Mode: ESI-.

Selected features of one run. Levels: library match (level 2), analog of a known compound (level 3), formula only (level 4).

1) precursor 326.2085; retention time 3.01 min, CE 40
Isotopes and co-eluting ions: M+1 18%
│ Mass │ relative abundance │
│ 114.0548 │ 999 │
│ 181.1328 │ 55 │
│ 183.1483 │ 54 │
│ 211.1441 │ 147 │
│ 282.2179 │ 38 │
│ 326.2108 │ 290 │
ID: C16H28N3O4-; most likely C16H29N3O4 as [M-H]-. No structure assigned.
Peak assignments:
211.1441 C11H19N2O2-
183.1483 C10H19N2O-
181.1328 C10H17N2O-
114.0548 C5H8NO2-

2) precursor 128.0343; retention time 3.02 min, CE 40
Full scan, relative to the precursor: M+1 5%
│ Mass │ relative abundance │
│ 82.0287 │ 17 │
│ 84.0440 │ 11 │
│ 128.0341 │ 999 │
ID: Ion formula C5H6NO3-; adduct and structure open. Likely class: Carboxylic acids and derivatives.
Peak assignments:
128.0341 C5H6NO3- precursor
84.0440 C4H6NO- (CO2 lost)
82.0287 C4H4NO- (CH2O2 lost)

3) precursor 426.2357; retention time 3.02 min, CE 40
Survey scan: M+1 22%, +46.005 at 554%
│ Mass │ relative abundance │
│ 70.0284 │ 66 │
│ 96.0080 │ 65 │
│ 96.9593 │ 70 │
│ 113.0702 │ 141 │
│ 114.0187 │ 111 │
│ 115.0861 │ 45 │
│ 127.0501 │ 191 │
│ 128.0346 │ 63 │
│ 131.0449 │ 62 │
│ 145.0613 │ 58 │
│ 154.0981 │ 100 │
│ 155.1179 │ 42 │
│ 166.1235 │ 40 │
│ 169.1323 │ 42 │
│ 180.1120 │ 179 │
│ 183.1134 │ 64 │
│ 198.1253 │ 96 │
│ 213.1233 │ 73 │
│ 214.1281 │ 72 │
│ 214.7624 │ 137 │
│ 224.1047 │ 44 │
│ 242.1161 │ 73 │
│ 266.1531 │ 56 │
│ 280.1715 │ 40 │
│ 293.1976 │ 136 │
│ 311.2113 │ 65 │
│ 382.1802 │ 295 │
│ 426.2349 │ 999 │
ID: Ion formula C19H32N5O6-; adduct and structure open. Another ion of the same compound would help confirm this.
Peak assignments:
426.2349 C19H32N5O6- precursor
214.1281 C8H16N5O2-
213.1233 C10H17N2O3-
183.1134 C9H15N2O2-
180.1120 C9H14N3O-
169.1323 C9H17N2O-
166.1235 C10H16NO-
155.1179 C8H15N2O-
154.0981 C7H12N3O-
145.0613 C5H9N2O3-
131.0449 C4H7N2O3-
128.0346 C5H6NO3-
127.0501 C5H7N2O2-
115.0861 C5H11N2O-
114.0187 C4H4NO3-
113.0702 C5H9N2O-
96.0080 C4H2NO2-
70.0284 C3H4NO-

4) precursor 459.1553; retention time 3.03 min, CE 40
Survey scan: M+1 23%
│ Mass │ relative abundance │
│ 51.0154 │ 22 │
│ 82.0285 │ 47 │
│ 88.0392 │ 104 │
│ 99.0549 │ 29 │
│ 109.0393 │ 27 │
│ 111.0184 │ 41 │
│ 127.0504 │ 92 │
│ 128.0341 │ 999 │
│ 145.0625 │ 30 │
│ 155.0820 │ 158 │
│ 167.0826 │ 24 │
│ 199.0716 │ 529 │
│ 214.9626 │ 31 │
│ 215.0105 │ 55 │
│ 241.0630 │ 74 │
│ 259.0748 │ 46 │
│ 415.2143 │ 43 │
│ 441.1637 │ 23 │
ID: C18H27N4O8S-; most likely C18H28N4O8S as [M-H]-. No structure assigned.
Structure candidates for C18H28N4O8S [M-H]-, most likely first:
CSCCC(NC(=O)C1CCC(=O)N1)C(=O)NC(CCC(=O)O)C(=O)NC(C)C(=O)O (in silico) 0.20
other 0.80
Peak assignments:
259.0748 C10H15N2O4S-
199.0716 C8H11N2O4-
155.0820 C7H11N2O2-
128.0341 C5H6NO3-
127.0504 C5H7N2O2-
111.0184 C4H3N2O2-
88.0392 C3H6NO2-
82.0285 C4H4NO-

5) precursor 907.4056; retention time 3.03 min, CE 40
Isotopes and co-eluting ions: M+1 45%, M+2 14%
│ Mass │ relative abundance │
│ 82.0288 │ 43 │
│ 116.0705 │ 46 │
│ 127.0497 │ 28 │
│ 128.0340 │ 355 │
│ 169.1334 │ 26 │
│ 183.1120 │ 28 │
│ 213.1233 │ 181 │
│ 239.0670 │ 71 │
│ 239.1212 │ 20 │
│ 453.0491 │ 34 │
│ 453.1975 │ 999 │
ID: Unknown.

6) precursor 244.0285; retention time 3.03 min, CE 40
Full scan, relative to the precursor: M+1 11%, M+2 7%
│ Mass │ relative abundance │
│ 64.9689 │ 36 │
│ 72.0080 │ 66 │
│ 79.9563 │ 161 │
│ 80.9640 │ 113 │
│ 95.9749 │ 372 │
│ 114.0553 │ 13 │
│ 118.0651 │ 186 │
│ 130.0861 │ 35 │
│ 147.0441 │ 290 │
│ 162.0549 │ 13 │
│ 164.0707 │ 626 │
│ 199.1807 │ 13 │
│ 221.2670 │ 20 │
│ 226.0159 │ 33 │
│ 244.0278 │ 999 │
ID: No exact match. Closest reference: 3-Phenyllactic acid sulfate, O=C(O)C(Cc1ccccc1)OS(=O)(=O)O ([M-H]- 245.0125), shifted by -0.9840 (+HN -O). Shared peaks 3, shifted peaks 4. Formula C9H11NO5S, [M-H]-. The link is tentative.
Peak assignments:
244.0278 C9H10NO5S- precursor
164.0707 C9H10NO2- (SO3 lost)
147.0441 C9H7O2- (H3NO3S lost)
118.0651 C8H8N-
72.0080 C2H2NO2-

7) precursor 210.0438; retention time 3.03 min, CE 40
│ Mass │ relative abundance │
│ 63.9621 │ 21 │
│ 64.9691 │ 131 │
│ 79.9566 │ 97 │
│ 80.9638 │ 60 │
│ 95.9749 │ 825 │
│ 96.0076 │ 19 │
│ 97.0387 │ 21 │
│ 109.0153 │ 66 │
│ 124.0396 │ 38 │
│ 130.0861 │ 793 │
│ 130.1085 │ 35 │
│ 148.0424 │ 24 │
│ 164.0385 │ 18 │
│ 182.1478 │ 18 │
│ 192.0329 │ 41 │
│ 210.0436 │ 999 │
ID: C6H12NO5S-; most likely C6H13NO5S as [M-H]-. No structure assigned.
Structure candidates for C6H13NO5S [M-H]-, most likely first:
4-methyl-2-(sulfoamino)pentanoic acid, CC(C)CC(NS(=O)(=O)O)C(=O)O 0.30
3-methyl-2-(sulfoamino)pentanoic acid, CCC(C)C(NS(=O)(=O)O)C(=O)O 0.21
other 0.49
Peak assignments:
210.0436 C6H12NO5S- precursor
192.0329 C6H10NO4S- (H2O lost)
130.0861 C6H12NO2- (SO3 lost)
124.0396 C6H6NO2- (H6O3S lost)
80.9638 HO3S-
64.9691 HO2S-

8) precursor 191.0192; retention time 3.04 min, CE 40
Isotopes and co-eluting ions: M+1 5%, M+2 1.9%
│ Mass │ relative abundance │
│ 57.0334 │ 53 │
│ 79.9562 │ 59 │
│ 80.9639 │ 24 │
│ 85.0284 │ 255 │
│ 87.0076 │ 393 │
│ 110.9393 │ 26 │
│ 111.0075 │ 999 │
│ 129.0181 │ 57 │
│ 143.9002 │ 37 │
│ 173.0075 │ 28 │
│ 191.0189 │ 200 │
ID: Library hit: Citric acid; C6H8O7; [M-H]-; O=C(O)CC(O)(CC(=O)O)C(=O)O.
Peak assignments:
191.0189 C6H7O7- precursor
173.0075 C6H5O6- (H2O lost)
129.0181 C5H5O4- (CH2O3 lost)
111.0075 C5H3O3- (CH4O4 lost)
87.0076 C3H3O3-
85.0284 C4H5O2-
57.0334 C3H5O-

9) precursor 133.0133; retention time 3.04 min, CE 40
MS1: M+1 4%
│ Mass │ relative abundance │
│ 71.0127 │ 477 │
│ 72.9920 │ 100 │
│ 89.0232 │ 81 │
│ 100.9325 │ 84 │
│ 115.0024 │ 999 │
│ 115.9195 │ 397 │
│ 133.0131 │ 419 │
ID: [M-H]- of Malic acid (C4H6O5); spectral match. O=C(O)CC(O)C(=O)O.
Peak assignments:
133.0131 C4H5O5- precursor
115.0024 C4H3O4- (H2O lost)
89.0232 C3H5O3- (CO2 lost)
72.9920 C2HO3- (C2H4O2 lost)
71.0127 C3H3O2- (CH2O3 lost)

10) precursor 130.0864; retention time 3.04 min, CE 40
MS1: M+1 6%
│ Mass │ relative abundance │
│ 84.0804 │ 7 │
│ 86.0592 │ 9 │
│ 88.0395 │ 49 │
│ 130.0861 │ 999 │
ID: Ion formula C6H12NO2-; adduct and structure open. Likely class: Carboxylic acids and derivatives.
Peak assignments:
130.0861 C6H12NO2- precursor
88.0395 C3H6NO2- (C3H6 lost)
86.0592 C4H8NO- (C2H4O lost)
84.0804 C5H10N- (CH2O2 lost)

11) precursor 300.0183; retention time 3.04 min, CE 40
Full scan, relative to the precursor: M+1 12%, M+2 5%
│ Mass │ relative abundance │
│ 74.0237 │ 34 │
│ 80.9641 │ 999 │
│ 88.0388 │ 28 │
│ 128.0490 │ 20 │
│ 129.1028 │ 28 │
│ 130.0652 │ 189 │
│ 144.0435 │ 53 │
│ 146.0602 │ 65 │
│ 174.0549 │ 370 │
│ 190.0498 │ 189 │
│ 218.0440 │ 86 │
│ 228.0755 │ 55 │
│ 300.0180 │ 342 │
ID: C11H10NO7S-; most likely C11H11NO7S as [M-H]-. No structure assigned.
Peak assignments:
300.0180 C11H10NO7S- precursor
218.0440 C11H8NO4- (H2O3S lost)
190.0498 C10H8NO3-
174.0549 C10H8NO2-
146.0602 C9H8NO-
144.0435 C9H6NO-
130.0652 C9H8N-
80.9641 HO3S-

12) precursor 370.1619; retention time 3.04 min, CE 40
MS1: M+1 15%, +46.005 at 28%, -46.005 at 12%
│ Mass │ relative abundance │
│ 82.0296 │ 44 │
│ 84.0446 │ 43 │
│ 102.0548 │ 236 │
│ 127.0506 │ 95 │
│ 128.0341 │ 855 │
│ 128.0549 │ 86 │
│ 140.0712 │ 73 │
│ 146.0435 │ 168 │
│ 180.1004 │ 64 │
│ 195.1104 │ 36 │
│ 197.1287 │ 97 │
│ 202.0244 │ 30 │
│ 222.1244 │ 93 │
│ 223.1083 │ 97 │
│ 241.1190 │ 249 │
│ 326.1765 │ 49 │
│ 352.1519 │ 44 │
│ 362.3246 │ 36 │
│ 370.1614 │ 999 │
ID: Ion formula C16H24N3O7-; adduct and structure open.
Peak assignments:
370.1614 C16H24N3O7- precursor
241.1190 C11H17N2O4-
223.1083 C11H15N2O3-
197.1287 C10H17N2O2-
180.1004 C10H14NO2-
146.0435 C5H8NO4-
140.0712 C7H10NO2-
128.0341 C5H6NO3-
127.0506 C5H7N2O2-
102.0548 C4H8NO2-
84.0446 C4H6NO-
82.0296 C4H4NO-

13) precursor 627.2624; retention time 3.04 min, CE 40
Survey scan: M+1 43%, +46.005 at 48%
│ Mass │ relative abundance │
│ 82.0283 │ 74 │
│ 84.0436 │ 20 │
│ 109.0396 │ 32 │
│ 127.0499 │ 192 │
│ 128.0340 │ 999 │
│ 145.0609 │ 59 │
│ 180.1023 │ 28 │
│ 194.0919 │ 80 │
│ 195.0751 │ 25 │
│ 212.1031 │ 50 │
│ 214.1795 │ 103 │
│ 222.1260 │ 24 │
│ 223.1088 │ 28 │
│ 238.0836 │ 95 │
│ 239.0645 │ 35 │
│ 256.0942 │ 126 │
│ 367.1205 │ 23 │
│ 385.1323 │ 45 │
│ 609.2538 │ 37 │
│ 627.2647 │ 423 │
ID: Not annotated.

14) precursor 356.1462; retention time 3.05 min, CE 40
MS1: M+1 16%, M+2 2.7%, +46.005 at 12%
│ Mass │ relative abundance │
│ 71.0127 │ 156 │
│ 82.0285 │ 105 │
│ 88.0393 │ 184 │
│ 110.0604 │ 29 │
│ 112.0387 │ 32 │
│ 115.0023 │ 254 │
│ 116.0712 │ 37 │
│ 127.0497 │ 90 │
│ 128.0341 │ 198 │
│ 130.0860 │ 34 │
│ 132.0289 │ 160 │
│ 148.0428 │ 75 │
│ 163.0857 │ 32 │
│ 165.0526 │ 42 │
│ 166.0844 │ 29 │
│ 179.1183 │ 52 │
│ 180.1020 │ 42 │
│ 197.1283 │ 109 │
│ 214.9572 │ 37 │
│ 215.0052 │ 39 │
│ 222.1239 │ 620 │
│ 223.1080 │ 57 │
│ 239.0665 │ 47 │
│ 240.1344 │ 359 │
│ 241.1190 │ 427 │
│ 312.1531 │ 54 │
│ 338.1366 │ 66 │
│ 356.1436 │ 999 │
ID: C15H22N3O7-; most likely C15H23N3O7 as [M-H]-. No structure assigned.
Peak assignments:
356.1436 C15H22N3O7- precursor
312.1531 C14H22N3O5- (CO2 lost)
241.1190 C11H17N2O4-
240.1344 C11H18N3O3-
239.0665 C10H11N2O5-
223.1080 C11H15N2O3-
222.1239 C11H16N3O2-
197.1283 C10H17N2O2-
180.1020 C10H14NO2-
179.1183 C10H15N2O-
163.0857 C9H11N2O-
132.0289 C4H6NO4-
130.0860 C6H12NO2-
128.0341 C5H6NO3-
127.0497 C5H7N2O2-
116.0712 C5H10NO2-
115.0023 C4H3O4-
112.0387 C5H6NO2-
110.0604 C6H8NO-
88.0393 C3H6NO2-
82.0285 C4H4NO-
71.0127 C3H3O2-

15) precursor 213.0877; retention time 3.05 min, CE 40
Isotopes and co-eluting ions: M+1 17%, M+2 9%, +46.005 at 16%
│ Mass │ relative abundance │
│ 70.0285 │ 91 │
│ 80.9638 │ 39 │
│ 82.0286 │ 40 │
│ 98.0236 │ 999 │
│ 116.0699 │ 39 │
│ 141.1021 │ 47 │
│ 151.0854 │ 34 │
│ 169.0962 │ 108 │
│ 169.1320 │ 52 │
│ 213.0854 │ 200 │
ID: Ion formula C9H13N2O4-; adduct and structure open.
Peak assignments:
213.0854 C9H13N2O4- precursor
169.0962 C8H13N2O2- (CO2 lost)
141.1021 C7H13N2O- (C2O3 lost)
98.0236 C4H4NO2-
82.0286 C4H4NO-
70.0285 C3H4NO-

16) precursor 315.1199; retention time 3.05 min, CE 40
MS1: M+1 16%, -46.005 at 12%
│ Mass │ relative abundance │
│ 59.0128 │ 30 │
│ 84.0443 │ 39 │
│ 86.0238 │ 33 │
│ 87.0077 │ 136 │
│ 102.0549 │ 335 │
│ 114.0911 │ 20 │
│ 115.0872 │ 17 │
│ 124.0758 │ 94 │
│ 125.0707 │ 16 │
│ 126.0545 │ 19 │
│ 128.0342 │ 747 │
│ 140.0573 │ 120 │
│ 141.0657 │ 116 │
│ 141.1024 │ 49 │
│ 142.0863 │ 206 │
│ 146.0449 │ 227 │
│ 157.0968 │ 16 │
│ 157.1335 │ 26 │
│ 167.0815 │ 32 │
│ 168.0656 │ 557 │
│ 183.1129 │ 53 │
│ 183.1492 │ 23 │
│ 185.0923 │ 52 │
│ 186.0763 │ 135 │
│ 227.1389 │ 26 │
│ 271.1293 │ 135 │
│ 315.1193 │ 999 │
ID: Ion formula C13H19N2O7-; adduct and structure open.
Peak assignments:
315.1193 C13H19N2O7- precursor
271.1293 C12H19N2O5- (CO2 lost)
186.0763 C8H12NO4-
185.0923 C8H13N2O3-
183.1129 C9H15N2O2-
168.0656 C8H10NO3-
167.0815 C8H11N2O2-
146.0449 C5H8NO4-
142.0863 C7H12NO2-
141.1024 C7H13N2O-
141.0657 C6H9N2O2-
128.0342 C5H6NO3-
124.0758 C7H10NO-
102.0549 C4H8NO2-
87.0077 C3H3O3-
86.0238 C3H4NO2-
84.0443 C4H6NO-

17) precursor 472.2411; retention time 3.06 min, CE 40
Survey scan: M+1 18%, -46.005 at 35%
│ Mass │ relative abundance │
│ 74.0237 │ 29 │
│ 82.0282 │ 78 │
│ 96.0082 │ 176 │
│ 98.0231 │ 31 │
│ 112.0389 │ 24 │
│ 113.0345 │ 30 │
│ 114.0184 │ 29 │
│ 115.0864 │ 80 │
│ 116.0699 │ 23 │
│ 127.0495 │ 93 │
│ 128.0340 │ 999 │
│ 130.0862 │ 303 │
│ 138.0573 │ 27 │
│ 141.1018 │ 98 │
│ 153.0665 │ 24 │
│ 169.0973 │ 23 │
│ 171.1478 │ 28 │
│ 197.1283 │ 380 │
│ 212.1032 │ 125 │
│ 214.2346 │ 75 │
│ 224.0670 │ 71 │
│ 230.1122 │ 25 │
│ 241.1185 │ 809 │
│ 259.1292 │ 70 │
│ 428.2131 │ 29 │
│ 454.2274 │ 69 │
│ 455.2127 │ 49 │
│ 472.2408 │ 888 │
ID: Ion formula C20H34N5O8-; adduct and structure open.
Peak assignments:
472.2408 C20H34N5O8- precursor
455.2127 C20H31N4O8- (NH3 lost)
454.2274 C20H32N5O7- (H2O lost)
259.1292 C11H19N2O5-
241.1185 C11H17N2O4-
212.1032 C9H14N3O3-
197.1283 C10H17N2O2-
141.1018 C7H13N2O-
130.0862 C6H12NO2-
128.0340 C5H6NO3-
127.0495 C5H7N2O2-
115.0864 C5H11N2O-
96.0082 C4H2NO2-
82.0282 C4H4NO-

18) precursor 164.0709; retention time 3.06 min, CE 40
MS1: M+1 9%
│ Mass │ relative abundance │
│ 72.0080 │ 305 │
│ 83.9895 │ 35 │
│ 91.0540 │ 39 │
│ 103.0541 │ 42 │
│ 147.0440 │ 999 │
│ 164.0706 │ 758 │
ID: Ion formula C9H10NO2-; adduct and structure open.
Peak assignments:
164.0706 C9H10NO2- precursor
147.0440 C9H7O2- (NH3 lost)
103.0541 C8H7- (CH3NO2 lost)
72.0080 C2H2NO2- (C7H8 lost)

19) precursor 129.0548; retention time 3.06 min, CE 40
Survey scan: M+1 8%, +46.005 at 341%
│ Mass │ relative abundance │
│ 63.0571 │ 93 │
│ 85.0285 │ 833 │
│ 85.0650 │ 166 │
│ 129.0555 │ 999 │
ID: Ion formula C6H9O3-; adduct and structure open.
Peak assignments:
129.0555 C6H9O3- precursor
85.0650 C5H9O- (CO2 lost)
85.0285 C4H5O2- (C2H4O lost)

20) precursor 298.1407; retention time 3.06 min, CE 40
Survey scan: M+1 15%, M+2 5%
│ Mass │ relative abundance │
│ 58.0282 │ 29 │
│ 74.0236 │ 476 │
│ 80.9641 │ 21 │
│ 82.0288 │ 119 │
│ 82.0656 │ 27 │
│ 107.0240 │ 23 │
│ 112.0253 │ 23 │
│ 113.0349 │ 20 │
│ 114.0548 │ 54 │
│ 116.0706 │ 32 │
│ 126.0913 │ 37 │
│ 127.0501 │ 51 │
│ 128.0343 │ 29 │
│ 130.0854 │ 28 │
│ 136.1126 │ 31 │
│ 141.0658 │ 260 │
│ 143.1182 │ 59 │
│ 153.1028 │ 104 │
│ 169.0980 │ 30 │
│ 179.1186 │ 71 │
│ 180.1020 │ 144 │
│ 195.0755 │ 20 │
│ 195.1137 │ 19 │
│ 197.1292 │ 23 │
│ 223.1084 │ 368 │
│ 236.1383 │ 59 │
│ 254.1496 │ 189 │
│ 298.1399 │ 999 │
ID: C13H20N3O5-; most likely C13H21N3O5 as [M-H]-. No structure assigned.
Structure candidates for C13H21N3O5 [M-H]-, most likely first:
CCC(C)C(NC(=O)C1CCC(=O)N1)C(=O)NCC(=O)O (in silico) 0.13
other 0.87
Peak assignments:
298.1399 C13H20N3O5- precursor
254.1496 C12H20N3O3- (CO2 lost)
236.1383 C12H18N3O2- (CH2O3 lost)
223.1084 C11H15N2O3- (C2H5NO2 lost)
197.1292 C10H17N2O2-
195.1137 C10H15N2O2-
195.0755 C9H11N2O3-
180.1020 C10H14NO2-
179.1186 C10H15N2O-
169.0980 C8H13N2O2-
153.1028 C8H13N2O-
143.1182 C7H15N2O-
141.0658 C6H9N2O2-
136.1126 C9H14N-
130.0854 C6H12NO2-
128.0343 C5H6NO3-
127.0501 C5H7N2O2-
126.0913 C7H12NO-
116.0706 C5H10NO2-
114.0548 C5H8NO2-
113.0349 C4H5N2O2-
112.0253 CH6NO5-
107.0240 C5H3N2O-
82.0656 C5H8N-
82.0288 C4H4NO-
74.0236 C2H4NO2-
58.0282 C2H4NO-

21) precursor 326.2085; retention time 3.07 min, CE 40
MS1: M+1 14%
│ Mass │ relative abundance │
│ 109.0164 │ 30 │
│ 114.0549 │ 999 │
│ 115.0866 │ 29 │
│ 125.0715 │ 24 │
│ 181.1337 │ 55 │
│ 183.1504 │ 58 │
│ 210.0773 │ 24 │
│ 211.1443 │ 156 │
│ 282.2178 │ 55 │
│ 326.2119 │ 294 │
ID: C16H28N3O4-; most likely C16H29N3O4 as [M-H]-. No structure assigned. Likely class: Carboxylic acids and derivatives.
Peak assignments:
282.2178 C15H28N3O2- (CO2 lost)
211.1443 C11H19N2O2-
181.1337 C10H17N2O-
114.0549 C5H8NO2-

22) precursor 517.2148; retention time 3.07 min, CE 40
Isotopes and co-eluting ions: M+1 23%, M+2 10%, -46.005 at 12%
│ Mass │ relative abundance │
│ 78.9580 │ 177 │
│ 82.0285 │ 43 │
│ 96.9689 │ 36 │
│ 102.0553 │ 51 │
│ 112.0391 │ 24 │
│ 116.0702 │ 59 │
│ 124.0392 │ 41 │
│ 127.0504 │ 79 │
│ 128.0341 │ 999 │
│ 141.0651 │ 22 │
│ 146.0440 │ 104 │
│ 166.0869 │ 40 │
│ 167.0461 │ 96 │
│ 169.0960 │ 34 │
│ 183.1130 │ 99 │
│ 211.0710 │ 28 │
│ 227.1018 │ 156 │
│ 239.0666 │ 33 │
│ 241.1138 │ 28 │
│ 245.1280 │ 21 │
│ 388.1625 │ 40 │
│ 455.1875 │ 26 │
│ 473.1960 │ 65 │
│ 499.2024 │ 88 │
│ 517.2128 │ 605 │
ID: Ion formula C21H33N4O11-; adduct and structure open. Likely class: Polypeptides.
Peak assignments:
517.2128 C21H33N4O11- precursor
499.2024 C21H31N4O10- (H2O lost)
227.1018 C10H15N2O4-
183.1130 C9H15N2O2-
167.0461 C7H7N2O3-
146.0440 C5H8NO4-
128.0341 C5H6NO3-
127.0504 C5H7N2O2-
124.0392 C6H6NO2-
116.0702 C5H10NO2-
102.0553 C4H8NO2-
82.0285 C4H4NO-
